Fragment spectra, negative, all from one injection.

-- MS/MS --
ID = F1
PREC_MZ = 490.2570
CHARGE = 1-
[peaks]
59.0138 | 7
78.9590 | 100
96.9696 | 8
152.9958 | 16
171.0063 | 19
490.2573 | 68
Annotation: Likely formula C23H42NO8P ([M-H]-, ion C23H41NO8P-). Class: Glycerophospholipids. Estimated probability 0.98. CE 27.5.
Peaks:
- m/z 490.2573 C23H41NO8P- (precursor)
- m/z 171.0063 C3H8O6P-
- m/z 152.9958 C3H6O5P-
- m/z 96.9696 H2O4P-
- m/z 78.9590 O3P-
- m/z 59.0138 C2H3O2-

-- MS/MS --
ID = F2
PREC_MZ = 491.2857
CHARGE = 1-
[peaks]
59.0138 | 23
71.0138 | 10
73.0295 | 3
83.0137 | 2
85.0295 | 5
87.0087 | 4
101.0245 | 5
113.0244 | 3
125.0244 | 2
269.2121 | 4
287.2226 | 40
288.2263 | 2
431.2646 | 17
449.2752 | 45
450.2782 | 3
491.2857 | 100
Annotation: Ion formula C24H43O10-; adduct and structure open. Estimated probability 0.99. CE 27.5.
Peaks:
- m/z 491.2857 C24H43O10- (precursor)
- m/z 449.2752 C22H41O9- (loss of C2H2O)
- m/z 431.2646 C22H39O8- (loss of C2H4O2)
- m/z 287.2226 C16H31O4-
- m/z 269.2121 C16H29O3-
- m/z 125.0244 C6H5O3-
- m/z 113.0244 C5H5O3-
- m/z 101.0245 C4H5O3-
- m/z 87.0087 C3H3O3-
- m/z 85.0295 C4H5O2-
- m/z 83.0137 C4H3O2-
- m/z 73.0295 C3H5O2-
- m/z 71.0138 C3H3O2-
- m/z 59.0138 C2H3O2-

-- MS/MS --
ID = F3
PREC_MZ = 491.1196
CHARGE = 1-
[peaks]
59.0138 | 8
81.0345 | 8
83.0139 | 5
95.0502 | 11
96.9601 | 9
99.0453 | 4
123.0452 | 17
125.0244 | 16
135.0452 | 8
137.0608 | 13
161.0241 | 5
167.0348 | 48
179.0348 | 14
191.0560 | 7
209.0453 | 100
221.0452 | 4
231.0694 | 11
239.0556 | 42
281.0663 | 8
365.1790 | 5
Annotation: Likely formula C23H24O12 ([M-H]-, ion C23H23O12-). Estimated probability 0.92. CE 27.5.
Peaks:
- m/z 281.0663 C13H13O7-
- m/z 239.0556 C11H11O6-
- m/z 221.0452 C11H9O5-
- m/z 209.0453 C10H9O5-
- m/z 191.0560 C7H11O6-
- m/z 179.0348 C9H7O4-
- m/z 167.0348 C8H7O4-
- m/z 161.0241 C9H5O3-
- m/z 137.0608 C8H9O2-
- m/z 135.0452 C8H7O2-
- m/z 125.0244 C6H5O3-
- m/z 123.0452 C7H7O2-
- m/z 99.0453 C5H7O2-
- m/z 95.0502 C6H7O-
- m/z 83.0139 C4H3O2-
- m/z 81.0345 C5H5O-
- m/z 59.0138 C2H3O2-

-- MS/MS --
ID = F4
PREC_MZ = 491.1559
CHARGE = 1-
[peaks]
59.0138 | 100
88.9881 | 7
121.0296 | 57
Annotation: Ion formula C24H27O11-; adduct and structure open. Estimated probability 0.94. CE 27.5.
Peaks:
- m/z 121.0296 C7H5O2-
- m/z 88.9881 C2HO4-
- m/z 59.0138 C2H3O2-

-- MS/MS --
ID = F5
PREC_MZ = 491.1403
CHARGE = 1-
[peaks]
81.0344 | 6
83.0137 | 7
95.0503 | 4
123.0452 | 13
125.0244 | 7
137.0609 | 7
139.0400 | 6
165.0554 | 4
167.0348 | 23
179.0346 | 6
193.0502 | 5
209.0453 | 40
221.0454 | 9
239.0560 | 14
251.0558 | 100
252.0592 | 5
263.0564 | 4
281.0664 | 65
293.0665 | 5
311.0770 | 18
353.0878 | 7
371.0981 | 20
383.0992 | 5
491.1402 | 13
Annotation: Ion formula C20H27O14-; adduct and structure open. Class: Organooxygen compounds. Estimated probability 1.00. CE 27.5.
Peaks:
- m/z 491.1402 C20H27O14- (precursor)
- m/z 383.0992 C17H19O10-
- m/z 371.0981 C16H19O10-
- m/z 353.0878 C16H17O9-
- m/z 311.0770 C14H15O8-
- m/z 293.0665 C14H13O7-
- m/z 281.0664 C13H13O7-
- m/z 263.0564 C13H11O6-
- m/z 251.0558 C12H11O6-
- m/z 239.0560 C11H11O6-
- m/z 221.0454 C11H9O5-
- m/z 209.0453 C10H9O5-
- m/z 193.0502 C10H9O4-
- m/z 179.0346 C9H7O4-
- m/z 167.0348 C8H7O4-
- m/z 165.0554 C9H9O3-
- m/z 139.0400 C7H7O3-
- m/z 137.0609 C8H9O2-
- m/z 125.0244 C6H5O3-
- m/z 123.0452 C7H7O2-
- m/z 95.0503 C6H7O-
- m/z 83.0137 C4H3O2-
- m/z 81.0344 C5H5O-

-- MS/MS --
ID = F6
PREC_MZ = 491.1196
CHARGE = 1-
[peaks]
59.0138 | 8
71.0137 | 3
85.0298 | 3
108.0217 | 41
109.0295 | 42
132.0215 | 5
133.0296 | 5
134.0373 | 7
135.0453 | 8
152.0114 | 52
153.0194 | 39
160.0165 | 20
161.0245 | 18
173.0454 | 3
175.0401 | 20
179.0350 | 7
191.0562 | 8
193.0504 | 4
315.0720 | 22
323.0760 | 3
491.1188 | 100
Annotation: Ion formula C23H23O12-; adduct and structure open. Class: Organooxygen compounds. Estimated probability 1.00. CE 27.5.
Peaks:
- m/z 491.1188 C23H23O12- (precursor)
- m/z 315.0720 C13H15O9-
- m/z 193.0504 C10H9O4-
- m/z 191.0562 C7H11O6-
- m/z 179.0350 C9H7O4-
- m/z 175.0401 C10H7O3-
- m/z 173.0454 C7H9O5-
- m/z 161.0245 C9H5O3-
- m/z 153.0194 C7H5O4-
- m/z 152.0114 C7H4O4-•
- m/z 135.0453 C8H7O2-
- m/z 134.0373 C8H6O2-•
- m/z 133.0296 C8H5O2-
- m/z 109.0295 C6H5O2-
- m/z 108.0217 C6H4O2-•
- m/z 85.0298 C4H5O2-
- m/z 71.0137 C3H3O2-
- m/z 59.0138 C2H3O2-

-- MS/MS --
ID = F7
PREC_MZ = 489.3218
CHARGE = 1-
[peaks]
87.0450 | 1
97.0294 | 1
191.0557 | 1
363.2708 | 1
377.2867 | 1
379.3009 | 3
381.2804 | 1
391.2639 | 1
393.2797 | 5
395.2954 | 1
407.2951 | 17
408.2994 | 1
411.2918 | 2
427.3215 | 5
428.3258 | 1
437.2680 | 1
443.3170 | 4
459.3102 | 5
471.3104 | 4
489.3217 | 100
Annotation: Ion formula C29H45O6-; adduct and structure open. Estimated probability 1.00. CE 27.5.
Peaks:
- m/z 489.3217 C29H45O6- (precursor)
- m/z 443.3170 C28H43O4- (loss of CH2O2)
- m/z 427.3215 C28H43O3- (loss of CH2O3)
- m/z 411.2918 C27H39O3- (loss of C2H6O3)
- m/z 407.2951 C28H39O2- (loss of CH6O4)
- m/z 395.2954 C27H39O2- (loss of C2H6O4)
- m/z 393.2797 C27H37O2- (loss of C2H8O4)
- m/z 391.2639 C27H35O2- (loss of C2H10O4)
- m/z 381.2804 C26H37O2-
- m/z 379.3009 C27H39O-
- m/z 377.2867 C27H37O-
- m/z 363.2708 C26H35O-
- m/z 191.0557 C7H11O6-
- m/z 97.0294 C5H5O2-
- m/z 87.0450 C4H7O2-

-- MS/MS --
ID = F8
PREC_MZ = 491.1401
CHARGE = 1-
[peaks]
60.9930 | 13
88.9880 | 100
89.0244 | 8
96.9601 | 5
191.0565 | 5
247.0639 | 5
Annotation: Ion formula C20H27O14-; adduct and structure open. Estimated probability 0.98. CE 27.5.
Peaks:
- m/z 191.0565 C7H11O6-
- m/z 89.0244 C3H5O3-
- m/z 88.9880 C2HO4-
- m/z 60.9930 CHO3-

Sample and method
Species named by the depositors: Coffea arabica
Instrument: Q Exactive
Dataset: Reference metabolome of Coffea arabica, several tissues, redundant spectra removed
